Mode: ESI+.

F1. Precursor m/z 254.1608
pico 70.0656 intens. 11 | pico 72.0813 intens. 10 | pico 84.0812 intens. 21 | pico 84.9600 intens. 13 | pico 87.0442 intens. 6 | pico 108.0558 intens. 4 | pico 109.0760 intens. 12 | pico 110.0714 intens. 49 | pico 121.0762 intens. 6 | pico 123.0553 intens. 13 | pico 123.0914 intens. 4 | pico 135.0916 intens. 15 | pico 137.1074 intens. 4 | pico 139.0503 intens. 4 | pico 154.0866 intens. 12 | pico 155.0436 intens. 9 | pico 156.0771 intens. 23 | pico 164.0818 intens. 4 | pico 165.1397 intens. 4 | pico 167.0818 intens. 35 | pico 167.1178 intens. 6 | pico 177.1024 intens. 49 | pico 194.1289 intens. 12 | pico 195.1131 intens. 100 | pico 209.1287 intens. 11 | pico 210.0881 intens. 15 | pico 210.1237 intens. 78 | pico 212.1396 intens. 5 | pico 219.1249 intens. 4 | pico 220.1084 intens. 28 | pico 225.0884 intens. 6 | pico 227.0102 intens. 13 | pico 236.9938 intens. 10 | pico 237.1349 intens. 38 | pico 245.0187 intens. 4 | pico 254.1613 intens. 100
Best ion formula, uncertain: C11H20N5O2+. Confidence 0.59. tR 0.3 min.
Peak formulas, by exact mass: m/z 70.0656 C4H8N+; m/z 72.0813 C4H10N+; m/z 84.0812 C5H10N+; m/z 87.0442 C4H7O2+; m/z 108.0558 C5H6N3+; m/z 109.0760 C6H9N2+; m/z 110.0714 C5H8N3+; m/z 121.0762 C7H9N2+; m/z 123.0553 C6H7N2O+; m/z 123.0914 C7H11N2+; m/z 135.0916 C8H11N2+; m/z 139.0503 C6H7N2O2+; m/z 154.0866 C8H12NO2+; m/z 156.0771 C6H10N3O2+ (loss of C5H10N2); m/z 164.0818 C8H10N3O+ (loss of C3H10N2O); m/z 165.1397 C10H17N2+ (loss of CH3N3O2); m/z 167.0818 C8H11N2O2+ (loss of C3H9N3); m/z 167.1178 C9H15N2O+ (loss of C2H5N3O); m/z 177.1024 C10H13N2O+ (loss of CH7N3O); m/z 194.1289 C10H16N3O+ (loss of CH4N2O); m/z 195.1131 C10H15N2O2+ (loss of CH5N3); m/z 210.1237 C10H16N3O2+ (loss of CH4N2); m/z 212.1396 C10H18N3O2+ (loss of CH2N2); m/z 219.1249 C11H15N4O+ (loss of H2O + NH3); m/z 237.1349 C11H17N4O2+ (loss of NH3); m/z 254.1613 C11H20N5O2+ (precursor)
Candidates for C11H19N5O2 [M+H]+, with the chance of each: 0.21 Verpacamide A, NC(N)=NCCCC1NC(=O)C2CCCN2C1=O; 0.04 CC(CO)c1ncc(CCCN=C(N)N)[nH]c1=O (in silico); 0.03 CC(C)c1ncc(C(O)CCN=C(N)N)[nH]c1=O (in silico); 0.72 none of these

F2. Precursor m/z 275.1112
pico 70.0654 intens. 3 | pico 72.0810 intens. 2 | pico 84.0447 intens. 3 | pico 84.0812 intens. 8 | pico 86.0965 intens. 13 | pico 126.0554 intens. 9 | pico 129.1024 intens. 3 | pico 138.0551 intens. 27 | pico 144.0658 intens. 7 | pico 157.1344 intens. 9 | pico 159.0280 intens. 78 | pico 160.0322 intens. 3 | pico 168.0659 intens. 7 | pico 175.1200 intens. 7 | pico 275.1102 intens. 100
The ion is C11H16N4NaO3+. Another ion of the same compound would help confirm this. Confidence 0.90. tR 0.5 min.
Peak formulas, by exact mass: m/z 84.0447 C4H6NO+; m/z 84.0812 C5H10N+; m/z 86.0965 C5H12N+; m/z 126.0554 C6H8NO2+; m/z 138.0551 C7H8NO2+; m/z 144.0658 C6H10NO3+; m/z 159.0280 C5H4N4NaO+; m/z 168.0659 C8H10NO3+; m/z 275.1102 C11H16N4NaO3+ (precursor)

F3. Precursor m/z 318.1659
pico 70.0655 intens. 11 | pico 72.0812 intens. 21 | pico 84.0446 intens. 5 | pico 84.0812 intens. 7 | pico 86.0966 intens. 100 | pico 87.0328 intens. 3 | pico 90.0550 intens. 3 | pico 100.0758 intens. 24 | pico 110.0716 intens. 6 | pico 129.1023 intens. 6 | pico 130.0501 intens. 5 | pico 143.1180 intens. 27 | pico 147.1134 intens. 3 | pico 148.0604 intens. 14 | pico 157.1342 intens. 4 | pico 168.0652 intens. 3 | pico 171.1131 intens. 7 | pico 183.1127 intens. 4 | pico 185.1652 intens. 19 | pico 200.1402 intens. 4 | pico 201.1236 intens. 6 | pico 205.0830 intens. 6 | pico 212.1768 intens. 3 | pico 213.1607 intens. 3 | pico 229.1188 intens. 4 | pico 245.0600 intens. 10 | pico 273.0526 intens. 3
Likely formula C13H23N3O6 ([M+H]+, ion C13H24N3O6+). Class: Polypeptides. Confidence 0.95. tR 0.5 min.
Peak formulas, by exact mass: m/z 70.0655 C4H8N+; m/z 72.0812 C4H10N+; m/z 84.0446 C4H6NO+; m/z 84.0812 C5H10N+; m/z 86.0966 C5H12N+; m/z 100.0758 C5H10NO+; m/z 110.0716 C5H8N3+; m/z 129.1023 C6H13N2O+; m/z 130.0501 C5H8NO3+; m/z 143.1180 C7H15N2O+; m/z 148.0604 C5H10NO4+; m/z 171.1131 C8H15N2O2+; m/z 185.1652 C10H21N2O+; m/z 201.1236 C9H17N2O3+; m/z 205.0830 C7H13N2O5+; m/z 229.1188 C10H17N2O4+ (loss of C3H7NO2)

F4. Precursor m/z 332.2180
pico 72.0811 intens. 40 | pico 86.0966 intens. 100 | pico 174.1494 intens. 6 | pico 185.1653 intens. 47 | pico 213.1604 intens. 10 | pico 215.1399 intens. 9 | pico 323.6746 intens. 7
Likely formula C15H29N3O5 ([M+H]+, ion C15H30N3O5+). Confidence 0.97. tR 0.7 min.
Peak formulas, by exact mass: m/z 72.0811 C4H10N+; m/z 86.0966 C5H12N+; m/z 174.1494 C9H20NO2+; m/z 185.1653 C10H21N2O+; m/z 213.1604 C11H21N2O2+; m/z 215.1399 C10H19N2O3+
Candidates for C15H29N3O5 [M+H]+, with the chance of each: 0.09 Leu-Val-Thr, CC(C)CC(N)C(=O)NC(C(=O)NC(C(=O)O)C(C)O)C(C)C; 0.03 Ile-Val-Thr, CCC(C)C(N)C(=O)NC(C(=O)NC(C(=O)O)C(C)O)C(C)C; 0.88 none of these

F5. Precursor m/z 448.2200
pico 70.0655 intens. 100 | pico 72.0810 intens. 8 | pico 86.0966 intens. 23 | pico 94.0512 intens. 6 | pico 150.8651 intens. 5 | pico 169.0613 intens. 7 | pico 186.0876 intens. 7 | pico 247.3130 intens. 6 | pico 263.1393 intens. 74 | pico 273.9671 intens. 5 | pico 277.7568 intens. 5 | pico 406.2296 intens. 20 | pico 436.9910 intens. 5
Likely formula C21H29N5O6 ([M+H]+, ion C21H30N5O6+). Class: Polypeptides. Confidence 0.97. tR 2.4 min.
Peak formulas, by exact mass: m/z 70.0655 C4H8N+; m/z 72.0810 C4H10N+; m/z 86.0966 C5H12N+; m/z 169.0613 C7H9N2O3+; m/z 186.0876 C7H12N3O3+; m/z 263.1393 C14H19N2O3+
Candidates for C21H29N5O6 [M+H]+, with the chance of each: 0.13 CC(NC(=O)C(N)CC(N)=O)C(=O)N1CCCC1C(=O)NC(Cc1ccccc1)C(=O)O (in silico); 0.10 NCC(=O)NC(CCC(N)=O)C(=O)N1CCCC1C(=O)NC(Cc1ccccc1)C(=O)O; 0.77 none of these

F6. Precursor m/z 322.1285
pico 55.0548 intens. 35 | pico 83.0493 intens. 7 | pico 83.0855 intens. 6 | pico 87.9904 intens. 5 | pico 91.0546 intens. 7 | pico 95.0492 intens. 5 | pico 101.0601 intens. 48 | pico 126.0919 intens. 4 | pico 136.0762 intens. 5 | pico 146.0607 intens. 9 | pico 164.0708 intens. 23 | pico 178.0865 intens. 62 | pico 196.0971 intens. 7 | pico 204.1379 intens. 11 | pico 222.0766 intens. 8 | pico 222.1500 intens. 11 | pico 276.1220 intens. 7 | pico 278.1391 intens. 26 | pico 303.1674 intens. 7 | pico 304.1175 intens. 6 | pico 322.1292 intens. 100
The ion is C16H20NO6+. Confidence 0.98. tR 2.8 min.
Peak formulas, by exact mass: m/z 55.0548 C4H7+; m/z 83.0493 C5H7O+; m/z 83.0855 C6H11+; m/z 91.0546 C7H7+; m/z 95.0492 C6H7O+; m/z 101.0601 C5H9O2+; m/z 126.0919 C7H12NO+; m/z 136.0762 C8H10NO+; m/z 146.0607 C9H8NO+; m/z 164.0708 C9H10NO2+; m/z 178.0865 C10H12NO2+; m/z 196.0971 C10H14NO3+; m/z 204.1379 C13H18NO+; m/z 222.0766 C11H12NO4+; m/z 222.1500 C13H20NO2+ (loss of C3O4); m/z 276.1220 C15H18NO4+ (loss of CH2O2); m/z 278.1391 C15H20NO4+ (loss of CO2); m/z 304.1175 C16H18NO5+ (loss of H2O); m/z 322.1292 C16H20NO6+ (precursor)

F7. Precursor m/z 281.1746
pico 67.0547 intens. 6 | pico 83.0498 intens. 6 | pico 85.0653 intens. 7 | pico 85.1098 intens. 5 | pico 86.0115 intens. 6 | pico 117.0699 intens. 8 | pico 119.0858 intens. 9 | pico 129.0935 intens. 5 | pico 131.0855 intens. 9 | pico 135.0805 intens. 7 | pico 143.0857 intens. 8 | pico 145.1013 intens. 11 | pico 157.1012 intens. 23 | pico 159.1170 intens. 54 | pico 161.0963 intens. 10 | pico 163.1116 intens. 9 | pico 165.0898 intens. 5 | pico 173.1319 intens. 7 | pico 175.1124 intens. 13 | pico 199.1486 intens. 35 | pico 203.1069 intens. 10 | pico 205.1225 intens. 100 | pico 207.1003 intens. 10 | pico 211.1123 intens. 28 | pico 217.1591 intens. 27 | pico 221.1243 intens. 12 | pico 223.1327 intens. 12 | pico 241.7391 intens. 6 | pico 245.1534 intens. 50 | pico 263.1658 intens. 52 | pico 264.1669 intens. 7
Likely formula C16H24O4 ([M+H]+, ion C16H25O4+). Confidence 0.71. tR 2.8 min.
Peak formulas, by exact mass: m/z 67.0547 C5H7+; m/z 83.0498 C5H7O+; m/z 85.0653 C5H9O+; m/z 117.0699 C9H9+; m/z 119.0858 C9H11+; m/z 131.0855 C10H11+; m/z 135.0805 C9H11O+; m/z 143.0857 C11H11+; m/z 145.1013 C11H13+; m/z 159.1170 C12H15+; m/z 161.0963 C11H13O+; m/z 163.1116 C11H15O+; m/z 173.1319 C13H17+; m/z 175.1124 C12H15O+; m/z 199.1486 C15H19+ (loss of CH6O4); m/z 203.1069 C13H15O2+ (loss of C3H10O2); m/z 205.1225 C13H17O2+ (loss of C3H8O2); m/z 211.1123 C15H15O+ (loss of CH10O3); m/z 217.1591 C15H21O+ (loss of CH2O2 + H2O); m/z 223.1327 C13H19O3+ (loss of C3H6O); m/z 245.1534 C16H21O2+ (loss of 2 H2O); m/z 263.1658 C16H23O3+ (loss of H2O)
Candidates for C16H24O4 [M+H]+, with the chance of each: 0.11 CC1CCCC=CC2CC(O)CC2C(O)C=CC(=O)O1; 0.11 CC1CCC2C(C)C(=O)OC34CC23C1CCC(C)(O)O4; 0.78 none of these

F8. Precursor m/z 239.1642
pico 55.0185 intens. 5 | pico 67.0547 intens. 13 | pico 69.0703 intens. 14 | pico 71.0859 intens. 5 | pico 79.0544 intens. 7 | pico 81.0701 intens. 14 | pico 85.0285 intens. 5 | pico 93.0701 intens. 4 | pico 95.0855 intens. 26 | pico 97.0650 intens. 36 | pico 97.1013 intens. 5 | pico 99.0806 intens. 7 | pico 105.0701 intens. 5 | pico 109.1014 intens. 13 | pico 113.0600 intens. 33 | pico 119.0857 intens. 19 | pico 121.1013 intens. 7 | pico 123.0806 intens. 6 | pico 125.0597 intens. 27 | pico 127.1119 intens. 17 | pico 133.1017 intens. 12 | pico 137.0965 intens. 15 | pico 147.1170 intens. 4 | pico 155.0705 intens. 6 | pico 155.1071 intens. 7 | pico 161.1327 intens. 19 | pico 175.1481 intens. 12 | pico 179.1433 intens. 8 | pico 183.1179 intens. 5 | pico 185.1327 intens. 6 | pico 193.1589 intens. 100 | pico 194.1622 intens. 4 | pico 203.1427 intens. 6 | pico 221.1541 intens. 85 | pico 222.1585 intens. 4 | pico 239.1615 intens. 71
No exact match. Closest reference: 5-(6-Methyl-6-hydroxyheptyl)furan-2(5H)-one, CC(C)(O)CCCCCC1C=CC(=O)O1 ([M+H-H2O]+ 195.1380), shifted by +44.0262 (+C2H4O). That gives C14H23O3+. The link is tentative. tR 3.7 min.
Peak formulas, by exact mass: m/z 67.0547 C5H7+; m/z 69.0703 C5H9+; m/z 79.0544 C6H7+; m/z 81.0701 C6H9+; m/z 93.0701 C7H9+; m/z 95.0855 C7H11+; m/z 97.0650 C6H9O+; m/z 97.1013 C7H13+; m/z 99.0806 C6H11O+; m/z 105.0701 C8H9+; m/z 109.1014 C8H13+; m/z 113.0600 C6H9O2+; m/z 119.0857 C9H11+; m/z 121.1013 C9H13+; m/z 123.0806 C8H11O+; m/z 125.0597 C7H9O2+; m/z 127.1119 C8H15O+; m/z 133.1017 C10H13+; m/z 137.0965 C9H13O+; m/z 147.1170 C11H15+ (loss of C3H8O3); m/z 155.0705 C8H11O3+ (loss of C6H12); m/z 155.1071 C9H15O2+ (loss of C5H8O); m/z 179.1433 C12H19O+ (loss of C2H4O2); m/z 193.1589 C13H21O+ (loss of CH2O2); m/z 203.1427 C14H19O+ (loss of 2 H2O); m/z 221.1541 C14H21O2+ (loss of H2O)

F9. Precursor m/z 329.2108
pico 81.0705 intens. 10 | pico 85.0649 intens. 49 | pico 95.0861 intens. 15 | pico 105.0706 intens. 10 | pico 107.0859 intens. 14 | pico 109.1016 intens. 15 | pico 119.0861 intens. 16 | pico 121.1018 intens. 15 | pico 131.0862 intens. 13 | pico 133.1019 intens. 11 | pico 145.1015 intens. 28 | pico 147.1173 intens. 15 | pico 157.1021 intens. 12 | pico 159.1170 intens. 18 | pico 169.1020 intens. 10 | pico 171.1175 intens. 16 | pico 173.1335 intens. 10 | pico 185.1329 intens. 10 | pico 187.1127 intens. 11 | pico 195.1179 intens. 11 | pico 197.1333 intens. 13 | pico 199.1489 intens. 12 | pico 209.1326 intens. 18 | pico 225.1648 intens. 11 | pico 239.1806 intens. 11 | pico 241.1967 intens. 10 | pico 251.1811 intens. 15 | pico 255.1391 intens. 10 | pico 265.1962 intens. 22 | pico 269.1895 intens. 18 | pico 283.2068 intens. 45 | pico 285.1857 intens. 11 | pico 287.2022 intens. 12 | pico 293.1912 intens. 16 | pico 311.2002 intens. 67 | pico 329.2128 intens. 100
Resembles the [M+H-H2O]+ spectrum of a known compound (CC1(C(=O)O)CCCC2(C)C1CCC13CC(CCC21)C1(CO)OC31, m/z 317.2111); the precursor differs by +C. That gives C21H29O3+. The formula is firmer than the structure. tR 4.3 min.
Peak formulas, by exact mass: m/z 81.0705 C6H9+; m/z 95.0861 C7H11+; m/z 105.0706 C8H9+; m/z 107.0859 C8H11+; m/z 109.1016 C8H13+; m/z 119.0861 C9H11+; m/z 121.1018 C9H13+; m/z 131.0862 C10H11+; m/z 133.1019 C10H13+; m/z 145.1015 C11H13+; m/z 147.1173 C11H15+; m/z 157.1021 C12H13+; m/z 159.1170 C12H15+; m/z 169.1020 C13H13+; m/z 171.1175 C13H15+; m/z 173.1335 C13H17+; m/z 185.1329 C14H17+; m/z 195.1179 C15H15+; m/z 197.1333 C15H17+; m/z 199.1489 C15H19+; m/z 209.1326 C16H17+; m/z 225.1648 C17H21+; m/z 241.1967 C18H25+ (loss of C3H4O3); m/z 265.1962 C20H25+ (loss of CH2O2 + H2O); m/z 283.2068 C20H27O+ (loss of CH2O2); m/z 287.2022 C19H27O2+ (loss of C2H2O); m/z 293.1912 C21H25O+ (loss of 2 H2O); m/z 311.2002 C21H27O2+ (loss of H2O); m/z 329.2128 C21H29O3+ (precursor)

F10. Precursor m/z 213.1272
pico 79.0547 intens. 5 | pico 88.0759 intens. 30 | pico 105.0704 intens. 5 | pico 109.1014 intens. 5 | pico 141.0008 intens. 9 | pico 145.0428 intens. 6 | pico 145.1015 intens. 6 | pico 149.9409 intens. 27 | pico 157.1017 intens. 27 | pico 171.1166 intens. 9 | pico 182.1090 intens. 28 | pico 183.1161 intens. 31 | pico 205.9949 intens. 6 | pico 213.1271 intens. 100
The ion is C15H17O+. Confidence 0.96. tR 4.6 min.
Peak formulas, by exact mass: m/z 79.0547 C6H7+; m/z 105.0704 C8H9+; m/z 109.1014 C8H13+; m/z 145.1015 C11H13+ (loss of C4H4O); m/z 157.1017 C12H13+ (loss of C3H4O); m/z 171.1166 C13H15+ (loss of C2H2O); m/z 182.1090 C14H14+•; m/z 183.1161 C14H15+ (loss of CH2O); m/z 213.1271 C15H17O+ (precursor)

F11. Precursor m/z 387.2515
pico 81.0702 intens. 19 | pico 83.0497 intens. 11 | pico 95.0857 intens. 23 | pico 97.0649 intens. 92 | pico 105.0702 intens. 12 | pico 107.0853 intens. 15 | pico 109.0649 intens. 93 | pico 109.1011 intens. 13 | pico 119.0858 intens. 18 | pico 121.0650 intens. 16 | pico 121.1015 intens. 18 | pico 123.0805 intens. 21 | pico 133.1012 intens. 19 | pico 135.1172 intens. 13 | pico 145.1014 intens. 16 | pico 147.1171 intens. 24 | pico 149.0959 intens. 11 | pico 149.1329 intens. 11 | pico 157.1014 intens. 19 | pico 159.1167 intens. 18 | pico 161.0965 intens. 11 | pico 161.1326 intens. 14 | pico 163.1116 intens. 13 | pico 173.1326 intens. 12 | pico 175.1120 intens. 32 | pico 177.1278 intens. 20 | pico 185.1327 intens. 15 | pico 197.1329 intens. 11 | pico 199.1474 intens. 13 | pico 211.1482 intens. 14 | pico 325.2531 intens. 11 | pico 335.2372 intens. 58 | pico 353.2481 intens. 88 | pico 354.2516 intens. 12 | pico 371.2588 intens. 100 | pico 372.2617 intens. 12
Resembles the [M+H]+ spectrum of a known compound (CC(CCC(=O)O)C1CCC2C3CC(=O)C4CC(=O)CCC4(C)C3CCC12C, m/z 389.2686); the precursor differs by -H2. That gives C24H34O4 ([M+H]+). The scaffold is a hypothesis. tR 5.2 min.
Peak formulas, by exact mass: m/z 95.0857 C7H11+; m/z 105.0702 C8H9+; m/z 107.0853 C8H11+; m/z 119.0858 C9H11+; m/z 121.0650 C8H9O+; m/z 121.1015 C9H13+; m/z 123.0805 C8H11O+; m/z 133.1012 C10H13+; m/z 135.1172 C10H15+; m/z 145.1014 C11H13+; m/z 147.1171 C11H15+; m/z 149.0959 C10H13O+; m/z 149.1329 C11H17+; m/z 157.1014 C12H13+; m/z 159.1167 C12H15+; m/z 161.0965 C11H13O+; m/z 161.1326 C12H17+; m/z 163.1116 C11H15O+; m/z 173.1326 C13H17+; m/z 175.1120 C12H15O+; m/z 177.1278 C12H17O+; m/z 185.1327 C14H17+; m/z 197.1329 C15H17+; m/z 199.1474 C15H19+; m/z 211.1482 C16H19+

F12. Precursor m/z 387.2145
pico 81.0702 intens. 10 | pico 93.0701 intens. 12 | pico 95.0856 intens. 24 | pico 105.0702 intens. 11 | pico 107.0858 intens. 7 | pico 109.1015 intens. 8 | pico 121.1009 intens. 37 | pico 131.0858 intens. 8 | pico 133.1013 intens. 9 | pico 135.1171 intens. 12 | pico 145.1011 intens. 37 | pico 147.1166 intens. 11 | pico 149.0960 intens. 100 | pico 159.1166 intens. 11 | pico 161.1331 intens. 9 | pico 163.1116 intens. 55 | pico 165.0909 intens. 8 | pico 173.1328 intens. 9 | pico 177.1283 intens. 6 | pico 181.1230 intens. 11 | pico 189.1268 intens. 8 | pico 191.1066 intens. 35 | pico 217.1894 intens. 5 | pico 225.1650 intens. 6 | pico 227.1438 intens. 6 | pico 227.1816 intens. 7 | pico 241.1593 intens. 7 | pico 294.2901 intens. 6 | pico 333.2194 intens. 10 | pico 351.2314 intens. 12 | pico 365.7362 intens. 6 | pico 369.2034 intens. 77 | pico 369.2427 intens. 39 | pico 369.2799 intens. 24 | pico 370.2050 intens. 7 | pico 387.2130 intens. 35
Likely formula C21H32O5 ([M+Na]+, ion C21H32NaO5+). Confidence 0.95. tR 5.3 min.
Peak formulas, by exact mass: m/z 81.0702 C6H9+; m/z 93.0701 C7H9+; m/z 95.0856 C7H11+; m/z 105.0702 C8H9+; m/z 107.0858 C8H11+; m/z 109.1015 C8H13+; m/z 121.1009 C9H13+; m/z 131.0858 C10H11+; m/z 133.1013 C10H13+; m/z 135.1171 C10H15+; m/z 145.1011 C11H13+; m/z 147.1166 C11H15+; m/z 149.0960 C10H13O+; m/z 159.1166 C12H15+; m/z 161.1331 C12H17+; m/z 163.1116 C11H15O+; m/z 165.0909 C10H13O2+; m/z 173.1328 C13H17+; m/z 177.1283 C12H17O+; m/z 181.1230 C11H17O2+; m/z 189.1268 C13H17O+; m/z 191.1066 C12H15O2+; m/z 225.1650 C17H21+; m/z 227.1438 C16H19O+; m/z 241.1593 C17H21O+; m/z 369.2034 C21H30NaO4+ (loss of H2O); m/z 387.2130 C21H32NaO5+ (precursor)
Candidates for C21H32O5 [M+Na]+, with the chance of each: 0.38 Tetrahydrocortisone, CC12CCC(O)CC1CCC1C2C(=O)CC2(C)C1CCC2(O)C(=O)CO; 0.10 Tetrahydroaldosterone, CC12CCC(O)CC1CCC1C2C2CC3(C(O)O2)C(C(=O)CO)CCC13; 0.04 Insignin A, CC(=O)C1COC(O)C2(O)C3CC=C4CC(O)CCC4(C)C3CCC12C; 0.48 none of these

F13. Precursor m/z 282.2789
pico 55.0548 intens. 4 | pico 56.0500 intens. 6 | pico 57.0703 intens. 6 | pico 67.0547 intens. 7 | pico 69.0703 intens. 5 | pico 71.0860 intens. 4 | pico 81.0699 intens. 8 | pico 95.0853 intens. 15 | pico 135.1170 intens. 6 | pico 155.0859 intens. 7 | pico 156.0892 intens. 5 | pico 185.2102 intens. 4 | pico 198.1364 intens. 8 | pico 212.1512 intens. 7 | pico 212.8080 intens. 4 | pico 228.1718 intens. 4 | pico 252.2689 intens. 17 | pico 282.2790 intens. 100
The ion is C18H36NO+. Confidence 0.96. tR 5.9 min.
Peak formulas, by exact mass: m/z 55.0548 C4H7+; m/z 56.0500 C3H6N+; m/z 57.0703 C4H9+; m/z 67.0547 C5H7+; m/z 69.0703 C5H9+; m/z 71.0860 C5H11+; m/z 81.0699 C6H9+; m/z 95.0853 C7H11+; m/z 135.1170 C10H15+; m/z 252.2689 C17H34N+ (loss of CH2O); m/z 282.2790 C18H36NO+ (precursor)

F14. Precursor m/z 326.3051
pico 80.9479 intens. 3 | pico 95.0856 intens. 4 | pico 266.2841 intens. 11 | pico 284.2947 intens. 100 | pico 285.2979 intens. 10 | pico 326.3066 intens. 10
The ion is C20H40NO2+. Confidence 0.99. tR 8.2 min.
Peak formulas, by exact mass: m/z 266.2841 C18H36N+ (loss of C2H4O2); m/z 284.2947 C18H38NO+ (loss of C2H2O); m/z 326.3066 C20H40NO2+ (precursor)

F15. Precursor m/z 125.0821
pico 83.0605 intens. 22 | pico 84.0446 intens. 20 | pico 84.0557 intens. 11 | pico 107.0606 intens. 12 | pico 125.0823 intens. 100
The ion is C5H9N4+. Confidence 1.00. tR 8.8 min.
Peak formulas, by exact mass: m/z 83.0605 C4H7N2+ (loss of CH2N2); m/z 84.0557 C3H6N3+ (loss of C2H3N); m/z 125.0823 C5H9N4+ (precursor)

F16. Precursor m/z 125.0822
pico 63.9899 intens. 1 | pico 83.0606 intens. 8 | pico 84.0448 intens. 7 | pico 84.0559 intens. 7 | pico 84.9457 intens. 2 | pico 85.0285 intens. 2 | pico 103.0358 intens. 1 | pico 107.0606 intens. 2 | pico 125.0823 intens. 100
The ion is C5H9N4+. Confidence 1.00. tR 10.1 min.
Peak formulas, by exact mass: m/z 83.0606 C4H7N2+ (loss of CH2N2); m/z 84.0559 C3H6N3+ (loss of C2H3N); m/z 125.0823 C5H9N4+ (precursor)

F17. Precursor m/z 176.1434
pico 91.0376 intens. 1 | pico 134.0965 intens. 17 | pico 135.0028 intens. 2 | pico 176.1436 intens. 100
The ion is C12H18N+. Confidence 0.98. tR 11.7 min.
Peak formulas, by exact mass: m/z 134.0965 C9H12N+ (loss of C3H6); m/z 176.1436 C12H18N+ (precursor)

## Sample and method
Organism: Rattus norvegicus
Mass spectrometer: Q Exactive
Preparation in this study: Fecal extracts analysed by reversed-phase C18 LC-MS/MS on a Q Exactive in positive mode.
Treatment: control diet
Material: feces
Setting: normal light-dark cycle
Dataset: ONR Primary - Rat - fecal
Tags: ONR, Stool, metabolomics, sleep, GNPS
MassIVE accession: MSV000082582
